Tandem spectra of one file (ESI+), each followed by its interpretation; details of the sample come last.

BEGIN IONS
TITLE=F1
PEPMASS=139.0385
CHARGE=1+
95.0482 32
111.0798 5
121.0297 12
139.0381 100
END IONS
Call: Ion formula C7H7O3+; adduct and structure open. May be an in-source fragment. Confidence 0.98. Retention 4.2 min.
Annotated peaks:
139.0381 precursor
121.0297 C7H5O2+ (loss of H2O)
95.0482 C6H7O+ (loss of CO2)

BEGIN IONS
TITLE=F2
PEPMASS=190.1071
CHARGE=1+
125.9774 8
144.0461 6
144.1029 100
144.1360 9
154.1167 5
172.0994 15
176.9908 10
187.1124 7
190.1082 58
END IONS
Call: Ion formula C8H16NO4+; adduct and structure open. Class: Carboxylic acids and derivatives. Confidence 0.99. Retention 2.1 min.
Annotated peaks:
190.1082 precursor
144.1029 C7H14NO2+ (loss of CH2O2)

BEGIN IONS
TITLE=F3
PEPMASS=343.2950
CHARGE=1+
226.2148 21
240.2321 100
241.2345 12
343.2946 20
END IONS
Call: Ion formula C19H39N2O3+; adduct and structure open. Confidence 1.00. Retention 4.6 min.
Annotated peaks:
343.2946 precursor
240.2321 C15H30NO+ (loss of C4H9NO2)
226.2148 C14H28NO+ (loss of C5H11NO2)

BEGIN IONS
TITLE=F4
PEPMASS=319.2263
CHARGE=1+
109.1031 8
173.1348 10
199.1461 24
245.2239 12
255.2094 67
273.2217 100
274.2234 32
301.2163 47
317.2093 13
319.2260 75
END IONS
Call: Ion formula C20H31O3+; adduct and structure open. Confidence 1.00. Retention 4.8 min.
Annotated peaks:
319.2260 precursor
301.2163 C20H29O2+ (loss of H2O)
273.2217 C19H29O+ (loss of CH2O2)
255.2094 C19H27+ (loss of CH2O2 + H2O)
245.2239 C18H29+ (loss of C2H2O3)
199.1461 C15H19+ (loss of C5H12O3)

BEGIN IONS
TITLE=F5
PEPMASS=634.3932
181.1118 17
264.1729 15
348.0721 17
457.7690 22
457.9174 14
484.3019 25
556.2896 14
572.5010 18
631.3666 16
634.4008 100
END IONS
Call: No annotation. Retention 2.6 min.

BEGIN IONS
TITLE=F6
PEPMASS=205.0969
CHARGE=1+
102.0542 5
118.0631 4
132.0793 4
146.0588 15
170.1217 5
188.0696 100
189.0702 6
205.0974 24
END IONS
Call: [M+H]+, C11H12N2O2, NC(Cc1c[nH]c2ccccc12)C(=O)O, Tryptophan [level 2] Ambiguous: O=C(O)CNCc1c[nH]c2ccccc12 fits too. Retention 1.3 min.
Annotated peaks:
205.0974 precursor
188.0696 C11H10NO2+ (loss of NH3)
146.0588 C9H8NO+ (loss of C2H5NO)
132.0793 C9H10N+ (loss of C2H3NO2)
118.0631 C8H8N+ (loss of C3H5NO2)

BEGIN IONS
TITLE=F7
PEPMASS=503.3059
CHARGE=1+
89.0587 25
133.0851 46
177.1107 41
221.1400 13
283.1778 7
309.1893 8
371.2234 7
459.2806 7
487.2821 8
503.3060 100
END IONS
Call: Ion formula C22H47O12+; adduct and structure open. Class: Organooxygen compounds. Confidence 0.99. Retention 2.8 min.
Annotated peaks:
503.3060 precursor
459.2806 C20H43O11+ (loss of C2H4O)
371.2234 C16H35O9+ (loss of C6H12O3)
309.1893 C14H29O7+ (loss of C8H18O5)
283.1778 C12H27O7+
221.1400 C10H21O5+
177.1107 C8H17O4+
133.0851 C6H13O3+
89.0587 C4H9O2+

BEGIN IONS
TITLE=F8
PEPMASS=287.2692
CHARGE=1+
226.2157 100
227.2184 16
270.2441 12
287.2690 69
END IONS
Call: Ion C16H35N2O2+, likely [M+H]+ of C16H34N2O2; structure open. Confidence 0.99. Retention 4.5 min.
Annotated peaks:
287.2690 precursor
270.2441 C16H32NO2+ (loss of NH3)
226.2157 C14H28NO+ (loss of C2H7NO)
Candidates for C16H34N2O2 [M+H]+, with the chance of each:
0.47 N-[2-(2-hydroxyethylamino)ethyl]dodecanamide, CCCCCCCCCCCC(=O)NCCNCCO
0.05 N-(2-aminoethyl)-N-(2-hydroxyethyl)dodecanamide, CCCCCCCCCCCC(=O)N(CCN)CCO
0.48 none of these

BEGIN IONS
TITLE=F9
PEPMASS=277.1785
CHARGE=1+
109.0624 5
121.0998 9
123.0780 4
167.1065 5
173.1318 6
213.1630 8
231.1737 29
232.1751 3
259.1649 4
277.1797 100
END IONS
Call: Ion C17H25O3+, likely [M+H]+ of C17H24O3; structure open. Confidence 0.96. Retention 4.3 min.
Annotated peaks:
277.1797 precursor
231.1737 C16H23O+ (loss of CH2O2)
213.1630 C16H21+ (loss of CH2O2 + H2O)
173.1318 C13H17+ (loss of C4H8O3)
167.1065 C10H15O2+ (loss of C7H10O)
121.0998 C9H13+ (loss of C8H12O3)
Candidates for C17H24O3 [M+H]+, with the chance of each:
0.31 13-Keto-8(14)-Podocarpen-18-oic acid, CC1(C(=O)O)CCCC2(C)C3CCC(=O)C=C3CCC12
0.07 CC(C)=C1CC(C)(C(=O)O)C23CCCC12CC(=O)CC3
0.03 CC1(C(=O)O)CCC2C(CCC3=CC(=O)CCC32C)C1
0.59 none of these

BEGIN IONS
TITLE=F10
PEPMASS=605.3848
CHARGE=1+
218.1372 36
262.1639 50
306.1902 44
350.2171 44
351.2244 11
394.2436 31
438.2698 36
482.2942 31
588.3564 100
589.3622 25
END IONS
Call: Ion formula C26H57N2O13+; adduct and structure open. This ion alone may not settle the call. Confidence 0.94. Retention 2.8 min.
Annotated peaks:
588.3564 C26H54NO13+ (loss of NH3)
306.1902 C14H28NO6+
262.1639 C12H24NO5+
218.1372 C10H20NO4+

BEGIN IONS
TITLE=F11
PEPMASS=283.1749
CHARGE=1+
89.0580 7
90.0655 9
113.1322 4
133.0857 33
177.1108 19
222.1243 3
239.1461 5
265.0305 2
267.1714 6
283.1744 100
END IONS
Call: C12H26O7, seen as [M+H]+; assigned to Hexaethylene glycol, OCCOCCOCCOCCOCCOCCO. Confidence 0.92. Retention 2.1 min.
Annotated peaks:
283.1744 precursor
239.1461 C10H23O6+ (loss of C2H4O)
177.1108 C8H17O4+ (piece *CCOCCOCCOCCO)
133.0857 C6H13O3+ (piece *CCOCCOCCO)
113.1322 C8H17+ (loss of C4H10O7)
89.0580 C4H9O2+ (piece *CCOCCO)
Candidates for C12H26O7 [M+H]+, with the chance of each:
0.92 Hexaethylene glycol, OCCOCCOCCOCCOCCOCCO
0.08 none of these

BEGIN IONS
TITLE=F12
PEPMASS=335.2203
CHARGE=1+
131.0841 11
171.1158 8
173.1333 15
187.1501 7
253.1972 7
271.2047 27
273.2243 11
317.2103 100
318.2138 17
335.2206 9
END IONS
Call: Ion formula C20H31O4+; adduct and structure open. Confidence 0.98. Retention 5.0 min.
Annotated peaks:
335.2206 precursor
317.2103 C20H29O3+ (loss of H2O)
271.2047 C19H27O+ (loss of CH2O2 + H2O)
253.1972 C19H25+ (loss of CH6O4)
187.1501 C14H19+ (loss of C6H12O4)
173.1333 C13H17+ (loss of C7H14O4)
171.1158 C13H15+ (loss of C7H16O4)
131.0841 C10H11+

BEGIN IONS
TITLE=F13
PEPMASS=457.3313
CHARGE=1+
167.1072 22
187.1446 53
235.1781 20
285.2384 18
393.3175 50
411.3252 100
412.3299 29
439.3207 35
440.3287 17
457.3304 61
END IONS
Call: Ion formula C29H45O4+; adduct and structure open. Confidence 0.94. Retention 5.5 min.
Annotated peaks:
457.3304 precursor
439.3207 C29H43O3+ (loss of H2O)
411.3252 C28H43O2+ (loss of CH2O2)
393.3175 C28H41O+ (loss of CH2O2 + H2O)
167.1072 C10H15O2+

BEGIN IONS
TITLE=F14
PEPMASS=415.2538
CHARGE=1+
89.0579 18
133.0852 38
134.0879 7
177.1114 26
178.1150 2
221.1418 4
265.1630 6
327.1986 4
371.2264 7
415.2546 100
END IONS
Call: Putatively Nonaethylene glycol (C18H38O10, [M+H]+): OCCOCCOCCOCCOCCOCCOCCOCCOCCO. Retention 2.6 min.
Annotated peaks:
415.2546 precursor
371.2264 C16H35O9+ (loss of C2H4O)
327.1986 C14H31O8+ (piece *OCCOCCOCCOCCOCCOCCOCCO)
265.1630 C12H25O6+ (piece *CCOCCOCCOCCOCCOCCO)
177.1114 C8H17O4+ (piece *CCOCCOCCOCCO)
133.0852 C6H13O3+ (piece *CCOCCOCCO)
89.0579 C4H9O2+ (piece *CCOCCO)

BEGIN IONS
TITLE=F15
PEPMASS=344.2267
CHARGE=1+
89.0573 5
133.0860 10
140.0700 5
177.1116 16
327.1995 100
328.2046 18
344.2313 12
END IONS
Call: C14H30O8, seen as [M+NH4]+; assigned to heptaethylene glycol, OCCOCCOCCOCCOCCOCCOCCO. Confidence 0.92. Retention 2.2 min.
Annotated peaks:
344.2313 precursor
327.1995 C14H31O8+ (loss of NH3)
177.1116 C8H17O4+ (piece *CCOCCOCCOCCO)
133.0860 C6H13O3+ (piece *CCOCCOCCO)
Candidates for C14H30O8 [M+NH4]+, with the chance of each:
0.92 heptaethylene glycol, OCCOCCOCCOCCOCCOCCOCCO
0.08 none of these

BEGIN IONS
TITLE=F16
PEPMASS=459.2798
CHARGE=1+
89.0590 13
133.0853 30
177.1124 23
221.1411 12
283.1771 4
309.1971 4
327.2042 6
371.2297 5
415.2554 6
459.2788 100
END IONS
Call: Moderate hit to decaethylene glycol, OCCOCCOCCOCCOCCOCCOCCOCCOCCOCCO; C20H42O11 as [M+H]+. The formula is firmer than the structure. Retention 2.7 min.
Annotated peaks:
459.2788 precursor
415.2554 C18H39O10+ (loss of C2H4O)
371.2297 C16H35O9+ (loss of C4H8O2)
327.2042 C14H31O8+ (loss of C6H12O3)
283.1771 C12H27O7+ (loss of C8H16O4)
177.1124 C8H17O4+
133.0853 C6H13O3+
89.0590 C4H9O2+

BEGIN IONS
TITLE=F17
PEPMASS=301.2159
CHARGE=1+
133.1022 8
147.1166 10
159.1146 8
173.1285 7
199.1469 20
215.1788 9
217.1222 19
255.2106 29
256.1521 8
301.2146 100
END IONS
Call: Ion formula C20H29O2+; adduct and structure open. Confidence 0.98. Retention 5.3 min.
Annotated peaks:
255.2106 C19H27+ (loss of CH2O2)
217.1222 C14H17O2+ (loss of C6H12)
215.1788 C16H23+ (loss of C4H6O2)
199.1469 C15H19+ (loss of C5H10O2)
147.1166 C11H15+ (loss of C9H14O2)
133.1022 C10H13+ (loss of C10H16O2)

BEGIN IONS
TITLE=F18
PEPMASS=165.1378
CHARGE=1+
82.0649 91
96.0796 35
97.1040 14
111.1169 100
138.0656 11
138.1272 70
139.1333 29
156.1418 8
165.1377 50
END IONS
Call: Ion C10H17N2+, likely [M+H]+ of C10H16N2; structure open. Confidence 0.95. Retention 4.3 min.
Annotated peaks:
165.1377 precursor
138.1272 C9H16N+ (loss of HCN)
111.1169 C8H15+ (loss of C2H2N2)
96.0796 C6H10N+ (loss of C4H7N)
82.0649 C5H8N+ (loss of C5H9N)
Candidates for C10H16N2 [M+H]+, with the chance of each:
0.30 2,5-diisocyano-2,5-dimethylhexane, [C-]#[N+]C(C)(C)CCC(C)(C)[N+]#[C-]
0.15 1,8-diisocyanooctane, [C-]#[N+]CCCCCCCC[N+]#[C-]
0.11 2,2,5,5-tetramethylhexanedinitrile, CC(C)(C#N)CCC(C)(C)C#N
0.05 2,5-diisocyano-2,4-dimethylhexane, [C-]#[N+]C(C)C(C)CC(C)(C)[N+]#[C-]
0.39 none of these

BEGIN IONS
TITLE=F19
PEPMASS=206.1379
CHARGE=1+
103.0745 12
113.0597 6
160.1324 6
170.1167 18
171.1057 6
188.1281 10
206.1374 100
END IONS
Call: Ion C9H20NO4+, likely [M+H]+ of C9H19NO4; structure open. Confidence 0.72. Retention 4.0 min.
Annotated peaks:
206.1374 precursor
188.1281 C9H18NO3+ (loss of H2O)
170.1167 C9H16NO2+ (loss of 2 H2O)
160.1324 C8H18NO2+ (loss of CH2O2)
113.0597 C6H9O2+ (loss of C3H11NO2)
103.0745 C5H11O2+ (loss of C4H9NO2)
Candidates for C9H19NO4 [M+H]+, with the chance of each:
0.07 Dexpanthenol, CC(C)(CO)C(O)C(=O)NCCCO
0.07 2-(hydroxymethyl)-6-propylpiperidine-3,4,5-triol, CCCC1NC(CO)C(O)C(O)C1O
0.05 2-propylazepane-3,4,5,6-tetrol, CCCC1NCC(O)C(O)C(O)C1O
0.03 2-(hydroxymethyl)-1-propylpiperidine-3,4,5-triol, CCCN1CC(O)C(O)C(O)C1CO
0.78 none of these

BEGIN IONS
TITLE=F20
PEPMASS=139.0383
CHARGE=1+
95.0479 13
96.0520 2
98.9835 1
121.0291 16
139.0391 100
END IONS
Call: Ion C7H7O3+, likely [M+H]+ of C7H6O3; structure open. Confidence 0.97. Retention 1.6 min.
Annotated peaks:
139.0391 precursor
121.0291 C7H5O2+ (loss of H2O)
95.0479 C6H7O+ (loss of CO2)

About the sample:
Source: Homo sapiens
Instrument: maXis
Preparation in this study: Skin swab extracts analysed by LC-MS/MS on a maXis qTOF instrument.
Sample metadata: material: skin swab extract
Study: skin swabs
